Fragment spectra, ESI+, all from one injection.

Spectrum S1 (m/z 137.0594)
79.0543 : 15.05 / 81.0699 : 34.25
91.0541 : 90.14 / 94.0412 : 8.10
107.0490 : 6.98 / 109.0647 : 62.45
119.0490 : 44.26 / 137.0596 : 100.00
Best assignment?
Composition C8H9O2+; not identified further. Confidence 1.00. Retention time: 2.7 min.
Peak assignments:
79.0543 C6H7+
81.0699 C6H9+
91.0541 C7H7+
107.0490 C7H7O+
109.0647 C7H9O+
119.0490 C8H7O+
137.0596 C8H9O2+ (precursor)

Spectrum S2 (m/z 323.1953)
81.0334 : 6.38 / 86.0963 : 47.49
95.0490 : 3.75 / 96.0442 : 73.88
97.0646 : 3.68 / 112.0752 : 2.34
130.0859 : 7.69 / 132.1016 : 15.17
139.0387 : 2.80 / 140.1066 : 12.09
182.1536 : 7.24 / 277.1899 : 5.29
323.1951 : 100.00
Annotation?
Composition C17H27N2O4+; not identified further. Class: Carboxylic acids and derivatives. Confidence 0.98. Retention time: 2.2 min.
Peak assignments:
81.0334 C5H5O+
86.0963 C5H12N+
95.0490 C6H7O+
96.0442 C5H6NO+
97.0646 C6H9O+
130.0859 C6H12NO2+
132.1016 C6H14NO2+
140.1066 C8H14NO+
182.1536 C11H20NO+
277.1899 C16H25N2O2+
323.1951 C17H27N2O4+ (precursor)

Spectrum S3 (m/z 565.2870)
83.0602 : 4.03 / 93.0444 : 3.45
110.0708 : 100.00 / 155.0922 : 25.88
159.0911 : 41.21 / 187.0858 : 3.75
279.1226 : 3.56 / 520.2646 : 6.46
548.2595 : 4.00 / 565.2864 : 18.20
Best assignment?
Likely formula C28H36N8O5 ([M+H]+, ion C28H37N8O5+). Confidence 0.93. Retention time: 2.3 min.
Ranked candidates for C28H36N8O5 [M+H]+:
CC(C)CC(NC(=O)C1CCC(=O)N1)C(=O)NC(Cc1c[nH]c2ccccc12)C(=O)NC(Cc1cnc[nH]1)C(N)=O (in silico) (6%)
CCC(C)C(NC(=O)C1CCC(=O)N1)C(=O)NC(Cc1c[nH]c2ccccc12)C(=O)NC(Cc1cnc[nH]1)C(N)=O (in silico) (6%)
something else (88%)
Peak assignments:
83.0602 C4H7N2+
110.0708 C5H8N3+
155.0922 C6H11N4O+
159.0911 C10H11N2+
520.2646 C27H34N7O4+
565.2864 C28H37N8O5+ (precursor)

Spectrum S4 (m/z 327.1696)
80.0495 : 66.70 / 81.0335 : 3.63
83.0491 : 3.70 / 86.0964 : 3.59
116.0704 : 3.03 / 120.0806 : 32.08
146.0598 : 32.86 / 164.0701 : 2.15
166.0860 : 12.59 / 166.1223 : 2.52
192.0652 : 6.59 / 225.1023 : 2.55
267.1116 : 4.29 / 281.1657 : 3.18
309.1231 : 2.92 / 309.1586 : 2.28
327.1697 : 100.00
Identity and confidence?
Composition C19H23N2O3+; not identified further. Confidence 0.99. Retention time: 2.4 min.
Peak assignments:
80.0495 C5H6N+
81.0335 C5H5O+
83.0491 C5H7O+
86.0964 C5H12N+
116.0704 C5H10NO2+
120.0806 C8H10N+
146.0598 C9H8NO+
166.0860 C9H12NO2+
192.0652 C10H10NO3+
267.1116 C16H15N2O2+
327.1697 C19H23N2O3+ (precursor)

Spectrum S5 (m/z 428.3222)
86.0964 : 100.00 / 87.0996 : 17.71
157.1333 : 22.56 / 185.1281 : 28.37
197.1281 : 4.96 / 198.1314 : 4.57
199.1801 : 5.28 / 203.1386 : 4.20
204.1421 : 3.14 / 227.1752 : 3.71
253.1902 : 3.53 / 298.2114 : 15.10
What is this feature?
Composition C21H42N5O4+; not identified further. Confidence 1.00. Retention time: 2.5 min.
Peak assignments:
86.0964 C5H12N+
157.1333 C8H17N2O+
185.1281 C9H17N2O2+
197.1281 C10H17N2O2+
199.1801 C11H23N2O+
203.1386 C9H19N2O3+
298.2114 C15H28N3O3+

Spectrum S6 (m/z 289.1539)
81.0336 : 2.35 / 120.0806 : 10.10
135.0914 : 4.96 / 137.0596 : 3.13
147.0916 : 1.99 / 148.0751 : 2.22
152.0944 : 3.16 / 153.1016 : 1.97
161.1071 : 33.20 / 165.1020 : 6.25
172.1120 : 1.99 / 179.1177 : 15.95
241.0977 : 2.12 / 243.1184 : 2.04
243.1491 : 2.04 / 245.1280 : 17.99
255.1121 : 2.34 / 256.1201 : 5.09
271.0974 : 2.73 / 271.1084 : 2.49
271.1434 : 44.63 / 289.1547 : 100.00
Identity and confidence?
Likely formula C16H20N2O3 ([M+H]+, ion C16H21N2O3+). Confidence 0.83. Retention time: 2.6 min.
Peak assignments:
81.0336 C5H5O+
120.0806 C8H10N+
135.0914 C8H11N2+
137.0596 C8H9O2+
147.0916 C9H11N2+
148.0751 C9H10NO+
153.1016 C8H13N2O+
161.1071 C10H13N2+
165.1020 C9H13N2O+
172.1120 C12H14N+
179.1177 C10H15N2O+
243.1491 C15H19N2O+
245.1280 C14H17N2O2+
255.1121 C15H15N2O2+
256.1201 C15H16N2O2+•
271.1434 C16H19N2O2+
289.1547 C16H21N2O3+ (precursor)

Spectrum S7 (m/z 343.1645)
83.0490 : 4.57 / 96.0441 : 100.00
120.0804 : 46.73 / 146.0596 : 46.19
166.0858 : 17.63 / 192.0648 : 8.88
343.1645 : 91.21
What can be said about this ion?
Likely formula C19H22N2O4 ([M+H]+, ion C19H23N2O4+). Class: Carboxylic acids and derivatives. Confidence 0.86. Retention time: 2.6 min.
Peak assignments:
83.0490 C5H7O+
96.0441 C5H6NO+
120.0804 C8H10N+
146.0596 C9H8NO+
166.0858 C9H12NO2+
192.0648 C10H10NO3+
343.1645 C19H23N2O4+ (precursor)

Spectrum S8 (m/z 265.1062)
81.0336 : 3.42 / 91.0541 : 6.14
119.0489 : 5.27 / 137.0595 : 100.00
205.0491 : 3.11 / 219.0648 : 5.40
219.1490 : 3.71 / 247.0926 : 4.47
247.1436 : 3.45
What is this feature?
Composition C14H17O5+; not identified further. Confidence 0.99. Retention time: 2.4 min.
Peak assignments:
91.0541 C7H7+
119.0489 C8H7O+
137.0595 C8H9O2+
219.0648 C12H11O4+

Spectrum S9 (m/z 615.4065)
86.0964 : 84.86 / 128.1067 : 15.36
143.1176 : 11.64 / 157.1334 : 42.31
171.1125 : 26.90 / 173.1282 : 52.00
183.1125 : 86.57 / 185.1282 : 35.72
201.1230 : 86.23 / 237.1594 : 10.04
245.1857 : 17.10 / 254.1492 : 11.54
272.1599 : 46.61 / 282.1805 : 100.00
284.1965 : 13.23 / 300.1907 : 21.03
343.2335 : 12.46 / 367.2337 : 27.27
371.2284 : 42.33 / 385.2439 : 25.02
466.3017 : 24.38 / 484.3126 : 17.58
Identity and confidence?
Likely formula C29H54N6O8 ([M+H]+, ion C29H55N6O8+). Confidence 0.99. Retention time: 2.7 min.
Peak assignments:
86.0964 C5H12N+
128.1067 C7H14NO+
143.1176 C7H15N2O+
157.1334 C8H17N2O+
171.1125 C8H15N2O2+
173.1282 C8H17N2O2+
183.1125 C9H15N2O2+
185.1282 C9H17N2O2+
201.1230 C9H17N2O3+
237.1594 C13H21N2O2+
245.1857 C12H25N2O3+
254.1492 C12H20N3O3+
272.1599 C12H22N3O4+
282.1805 C14H24N3O3+
284.1965 C14H26N3O3+
300.1907 C14H26N3O4+
343.2335 C16H31N4O4+
367.2337 C18H31N4O4+
371.2284 C17H31N4O5+
385.2439 C18H33N4O5+
466.3017 C23H40N5O5+
484.3126 C23H42N5O6+

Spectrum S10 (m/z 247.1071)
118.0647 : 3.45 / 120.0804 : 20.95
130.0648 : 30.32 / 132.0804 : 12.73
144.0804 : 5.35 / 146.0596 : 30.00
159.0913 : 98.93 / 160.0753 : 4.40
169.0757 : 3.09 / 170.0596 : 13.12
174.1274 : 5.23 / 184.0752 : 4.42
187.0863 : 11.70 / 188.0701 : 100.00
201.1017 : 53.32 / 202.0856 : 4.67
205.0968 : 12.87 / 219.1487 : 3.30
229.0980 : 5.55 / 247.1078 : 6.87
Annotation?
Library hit: N-Acetyltryptophan; C13H14N2O3; [M+H]+; CC(=O)NC(Cc1c[nH]c2ccccc12)C(=O)O. Compound class: Carboxylic acids and derivatives. Retention time: 2.3 min.
Peak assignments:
118.0647 C8H8N+ (*c1c[nH]c2ccccc12)
130.0648 C9H8N+ indolylmethyl (quinolinium)
132.0804 C9H10N+ (*Cc1c[nH]c2ccccc12)
144.0804 C10H10N+
146.0596 C9H8NO+
159.0913 C10H11N2+ tryptophan immonium
160.0753 C10H10NO+
169.0757 C11H9N2+
170.0596 C11H8NO+
184.0752 C12H10NO+
187.0863 C11H11N2O+
188.0701 C11H10NO2+ (*C(Cc1c[nH]c2ccccc12)C(=O)O)
201.1017 C12H13N2O+
205.0968 C11H13N2O2+
247.1078 C13H15N2O3+ (precursor)

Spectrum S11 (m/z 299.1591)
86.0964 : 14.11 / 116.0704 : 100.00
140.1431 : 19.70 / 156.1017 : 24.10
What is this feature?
Likely formula C14H22N2O5 ([M+H]+, ion C14H23N2O5+). Class: Carboxylic acids and derivatives. Confidence 0.97. Retention time: 2.6 min.
Ranked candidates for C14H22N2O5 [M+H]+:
CCC(C)C(NC(=O)C1CO1)C(=O)N1CCCC1C(=O)O (13%)
CC(C)CC(NC(=O)C1CO1)C(=O)N1CCCC1C(=O)O (in silico) (3%)
something else (84%)
Peak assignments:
86.0964 C5H12N+
116.0704 C5H10NO2+
140.1431 C9H18N+
156.1017 C8H14NO2+

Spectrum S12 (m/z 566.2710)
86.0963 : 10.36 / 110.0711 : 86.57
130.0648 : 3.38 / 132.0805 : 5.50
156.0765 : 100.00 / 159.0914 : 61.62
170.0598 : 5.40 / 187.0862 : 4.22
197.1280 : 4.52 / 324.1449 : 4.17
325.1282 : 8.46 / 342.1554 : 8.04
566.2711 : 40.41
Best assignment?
Likely formula C28H35N7O6 ([M+H]+, ion C28H36N7O6+). Class: Polypeptides. Confidence 0.97. Retention time: 2.4 min.
Ranked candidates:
CCC(C)C(NC(=O)C1CCC(=O)N1)C(=O)NC(Cc1c[nH]c2ccccc12)C(=O)NC(Cc1cnc[nH]1)C(=O)O as [M+H]+ (in silico) (14%)
CC(C)CC(NC(=O)C1CCC(=O)N1)C(=O)NC(Cc1c[nH]c2ccccc12)C(=O)NC(Cc1cnc[nH]1)C(=O)O as [M+H]+ (in silico) (4%)
CCC(C)C(NC(=O)C(N)CCC(=O)O)C(=O)NC(Cc1c[nH]c2ccccc12)C(=O)NC(Cc1cnc[nH]1)C(=O)O as [M+H-H2O]+ (in silico) (3%)
something else (79%)
Peak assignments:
86.0963 C5H12N+
110.0711 C5H8N3+
132.0805 C9H10N+
156.0765 C6H10N3O2+
159.0914 C10H11N2+
170.0598 C11H8NO+
187.0862 C11H11N2O+
197.1280 C10H17N2O2+
324.1449 C17H18N5O2+
325.1282 C17H17N4O3+
342.1554 C17H20N5O3+
566.2711 C28H36N7O6+ (precursor)

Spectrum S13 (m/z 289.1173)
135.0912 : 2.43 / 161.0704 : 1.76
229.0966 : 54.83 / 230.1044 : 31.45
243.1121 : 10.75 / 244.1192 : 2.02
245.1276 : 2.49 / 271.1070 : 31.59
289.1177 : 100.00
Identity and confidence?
Likely formula C15H16N2O4 ([M+H]+, ion C15H17N2O4+). Confidence 0.76. Retention time: 2.2 min.
Peak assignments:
135.0912 C8H11N2+
229.0966 C13H13N2O2+
230.1044 C13H14N2O2+•
243.1121 C14H15N2O2+
245.1276 C14H17N2O2+
271.1070 C15H15N2O3+
289.1177 C15H17N2O4+ (precursor)

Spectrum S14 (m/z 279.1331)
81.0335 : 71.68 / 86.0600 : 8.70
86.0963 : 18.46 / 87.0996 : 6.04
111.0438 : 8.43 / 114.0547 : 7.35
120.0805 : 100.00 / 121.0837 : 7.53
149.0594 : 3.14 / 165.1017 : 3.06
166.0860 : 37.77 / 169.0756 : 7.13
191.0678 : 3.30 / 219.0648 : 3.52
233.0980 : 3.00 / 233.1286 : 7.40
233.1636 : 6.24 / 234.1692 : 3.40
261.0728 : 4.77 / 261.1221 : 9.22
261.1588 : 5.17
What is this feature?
Likely formula C14H18N2O4 ([M+H]+, ion C14H19N2O4+). Class: Carboxylic acids and derivatives. Confidence 0.89. Retention time: 2.2 min.
Ranked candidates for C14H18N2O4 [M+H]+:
2-(2-acetamidopropanoylamino)-3-phenylpropanoic acid, CC(=O)NC(C)C(=O)NC(Cc1ccccc1)C(=O)O (12%)
3-phenyl-2-[[2-(propanoylamino)acetyl]amino]propanoic acid, CCC(=O)NCC(=O)NC(Cc1ccccc1)C(=O)O (in silico) (4%)
something else (84%)
Peak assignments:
81.0335 C5H5O+
86.0600 C4H8NO+
86.0963 C5H12N+
111.0438 C6H7O2+
114.0547 C5H8NO2+
120.0805 C8H10N+
166.0860 C9H12NO2+
169.0756 C11H9N2+
233.1286 C13H17N2O2+
261.1221 C14H17N2O3+

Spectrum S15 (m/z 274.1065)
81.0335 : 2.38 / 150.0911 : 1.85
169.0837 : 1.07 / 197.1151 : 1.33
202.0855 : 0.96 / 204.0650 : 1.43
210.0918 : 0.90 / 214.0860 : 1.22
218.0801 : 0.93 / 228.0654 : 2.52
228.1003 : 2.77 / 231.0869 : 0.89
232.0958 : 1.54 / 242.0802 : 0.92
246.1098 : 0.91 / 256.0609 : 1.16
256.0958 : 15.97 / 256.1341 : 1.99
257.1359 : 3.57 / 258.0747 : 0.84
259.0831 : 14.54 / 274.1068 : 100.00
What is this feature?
Composition C15H16NO4+; not identified further. Confidence 0.96. Retention time: 2.4 min.
Peak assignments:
81.0335 C5H5O+
150.0911 C9H12NO+
202.0855 C12H12NO2+
204.0650 C11H10NO3+
210.0918 C14H12NO+
214.0860 C13H12NO2+
218.0801 C12H12NO3+
228.0654 C13H10NO3+
232.0958 C13H14NO3+
242.0802 C14H12NO3+
256.0958 C15H14NO3+
258.0747 C14H12NO4+
259.0831 C14H13NO4+•
274.1068 C15H16NO4+ (precursor)

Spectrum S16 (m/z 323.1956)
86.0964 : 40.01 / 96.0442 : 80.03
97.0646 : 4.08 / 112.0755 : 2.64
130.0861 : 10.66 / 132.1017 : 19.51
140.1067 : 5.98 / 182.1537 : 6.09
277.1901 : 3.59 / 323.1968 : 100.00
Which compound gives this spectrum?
Composition C17H27N2O4+; not identified further. Class: Carboxylic acids and derivatives. Confidence 0.98. Retention time: 2.7 min.
Peak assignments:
86.0964 C5H12N+
96.0442 C5H6NO+
97.0646 C6H9O+
130.0861 C6H12NO2+
132.1017 C6H14NO2+
140.1067 C8H14NO+
182.1537 C11H20NO+
277.1901 C16H25N2O2+
323.1968 C17H27N2O4+ (precursor)

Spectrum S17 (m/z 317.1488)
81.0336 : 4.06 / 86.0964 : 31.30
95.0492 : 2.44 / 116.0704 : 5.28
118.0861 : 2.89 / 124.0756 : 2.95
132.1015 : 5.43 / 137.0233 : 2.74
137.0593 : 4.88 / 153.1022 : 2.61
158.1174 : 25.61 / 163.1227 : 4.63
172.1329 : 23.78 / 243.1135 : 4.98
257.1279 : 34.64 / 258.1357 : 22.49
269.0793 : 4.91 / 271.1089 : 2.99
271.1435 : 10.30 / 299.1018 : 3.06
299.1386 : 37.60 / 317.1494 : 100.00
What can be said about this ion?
Composition C17H21N2O4+; not identified further. Confidence 0.95. Retention time: 2.7 min.
Peak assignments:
81.0336 C5H5O+
86.0964 C5H12N+
95.0492 C6H7O+
116.0704 C5H10NO2+
118.0861 C5H12NO2+
124.0756 C7H10NO+
132.1015 C6H14NO2+
137.0233 C7H5O3+
137.0593 C8H9O2+
153.1022 C8H13N2O+
158.1174 C8H16NO2+
163.1227 C10H15N2+
257.1279 C15H17N2O2+
258.1357 C15H18N2O2+•
271.1435 C16H19N2O2+
299.1386 C17H19N2O3+
317.1494 C17H21N2O4+ (precursor)

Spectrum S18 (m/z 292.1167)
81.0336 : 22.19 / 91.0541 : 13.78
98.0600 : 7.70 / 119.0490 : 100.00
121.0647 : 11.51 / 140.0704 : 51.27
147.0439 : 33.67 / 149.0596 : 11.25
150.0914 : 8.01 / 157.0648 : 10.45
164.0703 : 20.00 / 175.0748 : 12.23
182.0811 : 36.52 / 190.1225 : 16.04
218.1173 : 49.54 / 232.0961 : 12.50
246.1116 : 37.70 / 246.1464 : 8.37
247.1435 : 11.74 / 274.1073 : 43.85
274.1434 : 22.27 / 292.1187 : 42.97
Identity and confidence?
Composition C15H18NO5+; not identified further. Confidence 0.99. Retention time: 2.7 min.
Peak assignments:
81.0336 C5H5O+
91.0541 C7H7+
98.0600 C5H8NO+
119.0490 C8H7O+
121.0647 C8H9O+
140.0704 C7H10NO2+
147.0439 C9H7O2+
149.0596 C9H9O2+
150.0914 C9H12NO+
157.0648 C11H9O+
164.0703 C9H10NO2+
175.0748 C11H11O2+
182.0811 C9H12NO3+
190.1225 C12H16NO+
218.1173 C13H16NO2+
232.0961 C13H14NO3+
246.1116 C14H16NO3+
274.1073 C15H16NO4+
292.1187 C15H18NO5+ (precursor)

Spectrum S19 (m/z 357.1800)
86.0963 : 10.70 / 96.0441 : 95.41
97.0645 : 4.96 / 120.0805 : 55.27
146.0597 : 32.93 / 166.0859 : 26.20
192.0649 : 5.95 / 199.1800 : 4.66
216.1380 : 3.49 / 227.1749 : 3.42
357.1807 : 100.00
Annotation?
Likely formula C20H24N2O4 ([M+H]+, ion C20H25N2O4+). Class: Carboxylic acids and derivatives. Confidence 0.86. Retention time: 2.3 min.
Peak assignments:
86.0963 C5H12N+
96.0441 C5H6NO+
97.0645 C6H9O+
120.0805 C8H10N+
146.0597 C9H8NO+
166.0859 C9H12NO2+
192.0649 C10H10NO3+
357.1807 C20H25N2O4+ (precursor)

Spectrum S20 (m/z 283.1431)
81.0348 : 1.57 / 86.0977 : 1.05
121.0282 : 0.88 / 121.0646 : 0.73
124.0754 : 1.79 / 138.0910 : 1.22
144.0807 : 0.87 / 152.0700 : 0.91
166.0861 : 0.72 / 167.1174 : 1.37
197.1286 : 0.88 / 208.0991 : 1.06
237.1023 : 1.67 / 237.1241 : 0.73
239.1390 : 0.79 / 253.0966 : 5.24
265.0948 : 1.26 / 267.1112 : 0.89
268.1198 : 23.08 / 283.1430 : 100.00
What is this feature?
Likely formula C17H18N2O2 ([M+H]+, ion C17H19N2O2+). Confidence 0.84. Retention time: 2.3 min.
Peak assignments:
124.0754 C7H10NO+
138.0910 C8H12NO+
167.1174 C9H15N2O+
237.1023 C15H13N2O+
253.0966 C15H13N2O2+
268.1198 C16H16N2O2+•
283.1430 C17H19N2O2+ (precursor)

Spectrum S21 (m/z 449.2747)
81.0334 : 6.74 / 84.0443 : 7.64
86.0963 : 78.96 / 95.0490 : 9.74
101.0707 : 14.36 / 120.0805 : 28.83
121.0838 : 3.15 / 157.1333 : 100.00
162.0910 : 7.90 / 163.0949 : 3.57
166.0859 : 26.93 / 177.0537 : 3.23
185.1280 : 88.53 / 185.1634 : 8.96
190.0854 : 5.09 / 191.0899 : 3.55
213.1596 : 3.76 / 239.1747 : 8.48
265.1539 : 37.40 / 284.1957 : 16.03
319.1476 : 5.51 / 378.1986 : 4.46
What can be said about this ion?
Likely formula C23H36N4O5 ([M+H]+, ion C23H37N4O5+). Class: Polypeptides. Confidence 0.97. Retention time: 2.6 min.
Peak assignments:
81.0334 C5H5O+
84.0443 C4H6NO+
86.0963 C5H12N+
95.0490 C6H7O+
101.0707 C4H9N2O+
120.0805 C8H10N+
157.1333 C8H17N2O+
162.0910 C10H12NO+
166.0859 C9H12NO2+
185.1280 C9H17N2O2+
190.0854 C11H12NO2+
239.1747 C13H23N2O2+
265.1539 C14H21N2O3+
284.1957 C14H26N3O3+

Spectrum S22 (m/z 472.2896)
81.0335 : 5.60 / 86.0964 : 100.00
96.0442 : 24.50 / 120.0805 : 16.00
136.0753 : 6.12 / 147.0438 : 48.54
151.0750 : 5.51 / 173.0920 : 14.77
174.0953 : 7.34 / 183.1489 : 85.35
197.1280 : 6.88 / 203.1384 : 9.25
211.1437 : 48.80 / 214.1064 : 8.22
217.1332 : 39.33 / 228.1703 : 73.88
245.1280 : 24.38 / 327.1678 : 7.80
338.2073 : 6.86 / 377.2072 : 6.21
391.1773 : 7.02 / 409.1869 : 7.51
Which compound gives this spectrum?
Likely formula C25H37N5O4 ([M+H]+, ion C25H38N5O4+). Confidence 0.98. Retention time: 2.5 min.
Peak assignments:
81.0335 C5H5O+
86.0964 C5H12N+
96.0442 C5H6NO+
120.0805 C8H10N+
136.0753 C8H10NO+
147.0438 C9H7O2+
151.0750 C9H11O2+
173.0920 C7H13N2O3+
183.1489 C10H19N2O+
197.1280 C10H17N2O2+
203.1384 C9H19N2O3+
211.1437 C11H19N2O2+
214.1064 C10H16NO4+
217.1332 C13H17N2O+
228.1703 C11H22N3O2+
245.1280 C14H17N2O2+
338.2073 C17H28N3O4+

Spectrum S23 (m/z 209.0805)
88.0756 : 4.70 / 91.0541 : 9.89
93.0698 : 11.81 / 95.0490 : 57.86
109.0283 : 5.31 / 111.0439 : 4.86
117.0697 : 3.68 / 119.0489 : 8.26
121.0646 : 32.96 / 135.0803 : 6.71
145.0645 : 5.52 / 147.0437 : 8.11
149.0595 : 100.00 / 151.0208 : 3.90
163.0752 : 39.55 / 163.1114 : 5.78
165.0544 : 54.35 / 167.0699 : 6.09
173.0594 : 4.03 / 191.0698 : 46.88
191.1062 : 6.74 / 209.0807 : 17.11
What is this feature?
Composition C11H13O4+; not identified further. Confidence 1.00. Retention time: 2.7 min.
Peak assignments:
91.0541 C7H7+
93.0698 C7H9+
95.0490 C6H7O+
109.0283 C6H5O2+
111.0439 C6H7O2+
119.0489 C8H7O+
121.0646 C8H9O+
135.0803 C9H11O+
145.0645 C10H9O+
147.0437 C9H7O2+
149.0595 C9H9O2+
163.0752 C10H11O2+
165.0544 C9H9O3+
167.0699 C9H11O3+
173.0594 C11H9O2+
191.0698 C11H11O3+
209.0807 C11H13O4+ (precursor)

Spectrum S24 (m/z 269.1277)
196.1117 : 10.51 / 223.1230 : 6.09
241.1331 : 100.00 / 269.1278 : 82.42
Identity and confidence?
Likely formula C16H16N2O2 ([M+H]+, ion C16H17N2O2+). Confidence 0.96. Retention time: 2.6 min.
Ranked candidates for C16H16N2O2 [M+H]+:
1-butyl-9H-pyrido[3,4-b]indole-3-carboxylic acid, CCCCc1nc(C(=O)O)cc2c1[nH]c1ccccc12 (35%)
CC(C)Cc1nc(C(=O)O)cc2c1[nH]c1ccccc12 (in silico) (12%)
something else (53%)
Peak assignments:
196.1117 C14H14N+
223.1230 C15H15N2+
241.1331 C15H17N2O+
269.1278 C16H17N2O2+ (precursor)

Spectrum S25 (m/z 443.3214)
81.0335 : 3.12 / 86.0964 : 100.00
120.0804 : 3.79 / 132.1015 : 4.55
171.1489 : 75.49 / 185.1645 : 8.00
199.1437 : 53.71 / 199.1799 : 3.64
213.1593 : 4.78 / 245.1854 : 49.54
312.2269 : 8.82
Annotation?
Likely formula C22H42N4O5 ([M+H]+, ion C22H43N4O5+). Confidence 0.95. Retention time: 2.6 min.
Peak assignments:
86.0964 C5H12N+
132.1015 C6H14NO2+
171.1489 C9H19N2O+
185.1645 C10H21N2O+
199.1437 C10H19N2O2+
213.1593 C11H21N2O2+
245.1854 C12H25N2O3+
312.2269 C16H30N3O3+

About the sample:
MS platform: Q Exactive
Material: coffee stain extract
Run type: standard
Extract: methanol-water (1:1)
Method: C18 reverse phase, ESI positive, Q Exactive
Title: phase2 1000 teeth
